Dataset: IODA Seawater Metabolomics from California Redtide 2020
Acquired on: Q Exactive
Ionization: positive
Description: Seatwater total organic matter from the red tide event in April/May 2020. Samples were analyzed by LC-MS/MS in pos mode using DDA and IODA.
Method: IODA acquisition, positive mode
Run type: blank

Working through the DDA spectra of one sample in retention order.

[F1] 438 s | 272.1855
97.065 (19) = C6H9O+, 101.060 (100) = C5H9O2+
109.101 (20) = C8H13+, 111.044 (21) = C6H7O2+
113.060 (15) = C6H9O2+, 119.086 (38) = C9H11+
121.101 (17), 123.081 (30)
127.076 (22) = C7H11O2+, 137.096 (30)
139.039 (87) = C7H7O3+, 139.075 (57)
159.117 (60) = C12H15+, 167.034 (34)
177.127 (60) = C12H17O+ (C2H9NO3 lost), 179.107 (47) = C11H15O2+ (C3H11NO2 lost)
197.117 (15) = C11H17O3+ (C3H9NO lost), 201.127 (35) = C14H17O+ (H9NO3 lost)
219.138 (59) = C14H19O2+ (2 H2O + NH3 lost), 237.149 (77) = C14H21O3+ (H2O + NH3 lost)
255.122 (14), 255.159 (24)
What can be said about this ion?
Likely formula C14H22O4 ([M+NH4]+, ion C14H26NO4+). Confidence 0.99.

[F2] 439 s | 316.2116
97.065 (34) = C6H9O+, 99.045 (100) = C5H7O2+
99.081 (19) = C6H11O+, 109.065 (36) = C7H9O+
111.081 (26) = C7H11O+, 113.060 (26) = C6H9O2+
115.075 (16) = C6H11O2+, 123.081 (69)
127.076 (36) = C7H11O2+, 137.096 (15)
153.091 (16) = C9H13O2+, 157.086 (27) = C8H13O3+
169.086 (32) = C9H13O3+, 179.107 (18)
193.123 (17), 207.138 (21) = C13H19O2+
235.170 (16) = C15H23O2+ (CH7NO3 lost), 253.143 (25) = C14H21O4+ (C2H9NO lost)
263.165 (20) = C16H23O3+ (2 H2O + NH3 lost), 281.139 (28)
281.175 (29) = C16H25O4+ (H2O + NH3 lost), 299.149 (33)
Annotation?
Likely formula C16H26O5 ([M+NH4]+, ion C16H30NO5+). Confidence 0.98.

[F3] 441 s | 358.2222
95.086 (34) = C7H11+, 97.065 (65) = C6H9O+
99.044 (48) = C5H7O2+, 109.065 (30) = C7H9O+
109.101 (45) = C8H13+, 111.045 (22) = C6H7O2+
111.081 (34) = C7H11O+, 113.060 (24) = C6H9O2+
123.081 (100), 125.096 (24) = C8H13O+
137.096 (37), 139.075 (70)
153.091 (33) = C9H13O2+, 155.107 (18) = C9H15O2+
157.086 (26) = C8H13O3+, 169.086 (30) = C9H13O3+
179.107 (50) = C11H15O2+, 195.102 (23) = C11H15O3+
197.118 (20) = C11H17O3+, 265.142 (24)
305.175 (20) = C18H25O4+ (2 H2O + NH3 lost), 323.186 (60) = C18H27O5+ (H2O + NH3 lost)
Identity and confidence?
Likely formula C18H28O6 ([M+NH4]+, ion C18H32NO6+). Confidence 0.96.
